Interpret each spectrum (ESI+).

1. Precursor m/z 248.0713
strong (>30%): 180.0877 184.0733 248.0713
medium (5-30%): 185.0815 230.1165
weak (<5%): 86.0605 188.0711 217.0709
Unknown. Observed at 3.2 min.

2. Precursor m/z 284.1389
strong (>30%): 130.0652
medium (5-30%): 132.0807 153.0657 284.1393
[M+H]+, C16H17N3O2, O=C1NC(Cc2c[nH]c3ccccc23)C(=O)N2CCCC12, cyclo(L-Trp-L-Pro) [level 2]. Belongs to Carboxylic acids and derivatives. Observed at 3.9 min.
Peaks: 130.0652: C9H8N+ indolylmethyl (quinolinium) | 132.0807: C9H10N+ | 153.0657: C7H9N2O2+ | 284.1393: precursor

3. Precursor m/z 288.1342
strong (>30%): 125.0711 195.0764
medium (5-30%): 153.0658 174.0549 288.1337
The ion is C15H18N3O3+. Observed at 3.7 min.
Peaks: 125.0711: C6H9N2O+ | 153.0658: C7H9N2O2+ | 174.0549: C10H8NO2+ | 195.0764: C9H11N2O3+ loss of C6H7N | 288.1337: precursor

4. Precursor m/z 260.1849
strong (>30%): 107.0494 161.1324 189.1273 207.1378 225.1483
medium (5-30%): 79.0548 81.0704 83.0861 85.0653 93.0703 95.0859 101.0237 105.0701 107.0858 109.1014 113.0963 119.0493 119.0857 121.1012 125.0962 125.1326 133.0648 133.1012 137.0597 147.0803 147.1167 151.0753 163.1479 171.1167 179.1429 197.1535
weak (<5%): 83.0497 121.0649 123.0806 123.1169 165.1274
Level 3: related to the [M+CH3CN+H]+ ion of a known compound, CCCCCCC(O)CC=CC(=O)O, with +H2O (+18.0106 Da). That gives C13H26NO4+. The formula is firmer than the structure. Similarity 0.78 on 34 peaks. Observed at 3.9 min.
Peaks: 79.0548: C6H7+ | 81.0704: C6H9+ | 83.0497: C5H7O+ | 93.0703: C7H9+ | 95.0859: C7H11+ | 105.0701: C8H9+ | 107.0494: C7H7O+ | 107.0858: C8H11+ | 109.1014: C8H13+ | 113.0963: C7H13O+ | 119.0857: C9H11+ | 121.0649: C8H9O+ | 121.1012: C9H13+ | 123.0806: C8H11O+ | 125.0962: C8H13O+ | 133.0648: C9H9O+ | 133.1012: C10H13+ | 137.0597: C8H9O2+ | 147.0803: C10H11O+ | 147.1167: C11H15+ | 161.1324: C12H17+ loss of CH9NO4 | 165.1274: C11H17O+ loss of C2H9NO3 | 171.1167: C13H15+ loss of H11NO4 | 179.1429: C12H19O+ loss of CH7NO3 | 189.1273: C13H17O+ loss of H9NO3 | 197.1535: C12H21O2+ loss of CH5NO2 | 207.1378: C13H19O2+ loss of 2 H2O + NH3 | 225.1483: C13H21O3+ loss of H2O + NH3

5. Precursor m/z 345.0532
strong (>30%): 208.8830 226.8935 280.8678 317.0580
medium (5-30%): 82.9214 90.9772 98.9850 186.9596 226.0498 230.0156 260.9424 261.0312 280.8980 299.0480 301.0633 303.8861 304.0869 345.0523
Not annotated. Observed at 3.9 min.

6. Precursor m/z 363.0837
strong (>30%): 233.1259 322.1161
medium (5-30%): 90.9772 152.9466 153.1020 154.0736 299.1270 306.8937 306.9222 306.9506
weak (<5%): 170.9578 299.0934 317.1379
No annotation. Observed at 3.6 min.

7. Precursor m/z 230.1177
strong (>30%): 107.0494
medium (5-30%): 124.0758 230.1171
The ion is C14H16NO2+. Observed at 3.2 min.
Peaks: 107.0494: C7H7O+ | 124.0758: C7H10NO+ | 230.1171: precursor

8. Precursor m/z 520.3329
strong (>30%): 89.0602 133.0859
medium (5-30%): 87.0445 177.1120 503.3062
Level 2: undecaethylene glycol | C22H46O12 | [M+NH4]+ | OCCOCCOCCOCCOCCOCCOCCOCCOCCOCCOCCO. Observed at 3.5 min.
Peaks: 87.0445: C4H7O2+ | 89.0602: C4H9O2+ | 133.0859: C6H13O3+ | 177.1120: C8H17O4+ | 503.3062: C22H47O12+ loss of NH3

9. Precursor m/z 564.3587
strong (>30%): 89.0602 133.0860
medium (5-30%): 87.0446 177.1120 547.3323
[M+NH4]+ of dodecaethylene glycol (C24H50O13); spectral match. OCCOCCOCCOCCOCCOCCOCCOCCOCCOCCOCCOCCO. Class: Organic oxygen compounds / Organooxygen compounds. Observed at 3.6 min.
Peaks: 87.0446: C4H7O2+ | 89.0602: C4H9O2+ | 133.0860: C6H13O3+ | 177.1120: C8H17O4+ | 547.3323: C24H51O13+ loss of NH3

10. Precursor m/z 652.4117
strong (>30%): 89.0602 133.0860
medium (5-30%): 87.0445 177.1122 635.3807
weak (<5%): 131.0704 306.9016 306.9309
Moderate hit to HO-PEG14-OH, OCCOCCOCCOCCOCCOCCOCCOCCOCCOCCOCCOCCOCCOCCO; C28H58O15 as [M+NH4]+. The formula is firmer than the structure. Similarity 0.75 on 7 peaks. Observed at 3.7 min.
Peaks: 87.0445: C4H7O2+ | 89.0602: C4H9O2+ | 131.0704: C6H11O3+ | 133.0860: C6H13O3+ | 177.1122: C8H17O4+

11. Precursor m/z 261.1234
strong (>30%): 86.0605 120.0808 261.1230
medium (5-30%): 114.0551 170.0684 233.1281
The ion is C14H17N2O3+. Observed at 3.2 min.
Peaks: 86.0605: C4H8NO+ | 114.0551: C5H8NO2+ | 120.0808: C8H10N+ | 233.1281: C13H17N2O2+ loss of CO | 261.1230: precursor

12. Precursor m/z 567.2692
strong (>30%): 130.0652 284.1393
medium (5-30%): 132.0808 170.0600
The ion is C32H35N6O4+. Observed at 4.0 min.
Peaks: 130.0652: C9H8N+ | 132.0808: C9H10N+ | 170.0600: C11H8NO+ | 284.1393: C16H18N3O2+

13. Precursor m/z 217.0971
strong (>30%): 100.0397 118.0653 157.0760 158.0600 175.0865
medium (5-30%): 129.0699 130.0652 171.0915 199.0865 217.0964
The ion is C12H13N2O2+. Observed at 3.7 min.
Peaks: 100.0397: C4H6NO2+ | 118.0653: C8H8N+ loss of C4H5NO2 | 129.0699: C10H9+ loss of C2H4N2O2 | 130.0652: C9H8N+ loss of C3H5NO2 | 157.0760: C10H9N2+ loss of C2H4O2 | 158.0600: C10H8NO+ loss of C2H5NO | 171.0915: C11H11N2+ loss of CH2O2 | 175.0865: C10H11N2O+ loss of C2H2O | 199.0865: C12H11N2O+ loss of H2O | 217.0964: precursor

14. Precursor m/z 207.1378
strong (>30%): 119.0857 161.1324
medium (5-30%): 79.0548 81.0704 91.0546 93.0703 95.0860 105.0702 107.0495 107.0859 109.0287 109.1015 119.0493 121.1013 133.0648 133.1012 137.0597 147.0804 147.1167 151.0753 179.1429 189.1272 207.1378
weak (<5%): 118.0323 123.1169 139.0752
The ion is C13H19O2+. Observed at 3.9 min.
Peaks: 79.0548: C6H7+ | 81.0704: C6H9+ | 91.0546: C7H7+ | 93.0703: C7H9+ | 95.0860: C7H11+ | 105.0702: C8H9+ | 107.0495: C7H7O+ | 107.0859: C8H11+ | 109.0287: C6H5O2+ loss of C7H14 | 109.1015: C8H13+ loss of C5H6O2 | 119.0493: C8H7O+ loss of C5H12O | 119.0857: C9H11+ loss of C4H8O2 | 121.1013: C9H13+ loss of C4H6O2 | 123.1169: C9H15+ loss of C4H4O2 | 133.0648: C9H9O+ loss of C4H10O | 133.1012: C10H13+ loss of C3H6O2 | 137.0597: C8H9O2+ loss of C5H10 | 139.0752: C8H11O2+ loss of C5H8 | 147.0804: C10H11O+ loss of C3H8O | 147.1167: C11H15+ loss of C2H4O2 | 151.0753: C9H11O2+ loss of C4H8 | 161.1324: C12H17+ loss of CH2O2 | 179.1429: C12H19O+ loss of CO | 189.1272: C13H17O+ loss of H2O | 207.1378: precursor

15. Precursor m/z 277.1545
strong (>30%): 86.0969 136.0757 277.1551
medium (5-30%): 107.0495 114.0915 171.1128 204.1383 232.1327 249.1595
Putatively Cyclo(Tyr-Leu) (C15H20N2O3, [M+H]+): CC(C)CC1NC(=O)C(Cc2ccc(O)cc2)NC1=O A positional isomer or stereoisomer could give the same spectrum. Observed at 3.5 min.
Peaks: 86.0969: C5H12N+ | 107.0495: C7H7O+ | 114.0915: C6H12NO+ | 136.0757: C8H10NO+ | 171.1128: C8H15N2O2+ | 204.1383: C13H18NO+ loss of C2H3NO2 | 232.1327: C14H18NO2+ loss of CH3NO | 249.1595: C14H21N2O2+ loss of CO | 277.1551: precursor

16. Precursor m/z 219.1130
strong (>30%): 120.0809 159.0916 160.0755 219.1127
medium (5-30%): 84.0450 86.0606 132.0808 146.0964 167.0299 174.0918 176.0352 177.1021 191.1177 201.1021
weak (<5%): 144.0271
The ion is C12H15N2O2+. Observed at 3.2 min.
Peaks: 84.0450: C4H6NO+ | 86.0606: C4H8NO+ | 120.0809: C8H10N+ loss of C4H5NO2 | 132.0808: C9H10N+ loss of C3H5NO2 | 146.0964: C10H12N+ loss of C2H3NO2 | 159.0916: C10H11N2+ loss of C2H4O2 | 160.0755: C10H10NO+ loss of C2H5NO | 174.0918: C11H12NO+ loss of CH3NO | 177.1021: C10H13N2O+ loss of C2H2O | 191.1177: C11H15N2O+ loss of CO | 201.1021: C12H13N2O+ loss of H2O | 219.1127: precursor

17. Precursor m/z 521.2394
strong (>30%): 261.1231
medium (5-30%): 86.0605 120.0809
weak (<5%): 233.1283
The ion is C28H33N4O6+. Class: Carboxylic acids and derivatives. Observed at 3.3 min.
Peaks: 86.0605: C4H8NO+ | 120.0809: C8H10N+ | 233.1283: C13H17N2O2+ | 261.1231: C14H17N2O3+

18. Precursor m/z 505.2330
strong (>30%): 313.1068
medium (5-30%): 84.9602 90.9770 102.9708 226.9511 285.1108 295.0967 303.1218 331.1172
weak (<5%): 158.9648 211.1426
Not annotated. Observed at 3.4 min.

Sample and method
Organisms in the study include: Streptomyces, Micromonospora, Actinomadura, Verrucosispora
Mass spectrometer: Q Exactive
Study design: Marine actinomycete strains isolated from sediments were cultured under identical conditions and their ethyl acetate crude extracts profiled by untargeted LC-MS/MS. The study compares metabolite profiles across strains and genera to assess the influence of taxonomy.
Sample: strain: PTE-040; extract: ethyl acetate; method: Q Exactive, C18, positive mode; medium: medium A1; material: bacterial culture crude extract; time: 7 days
Project: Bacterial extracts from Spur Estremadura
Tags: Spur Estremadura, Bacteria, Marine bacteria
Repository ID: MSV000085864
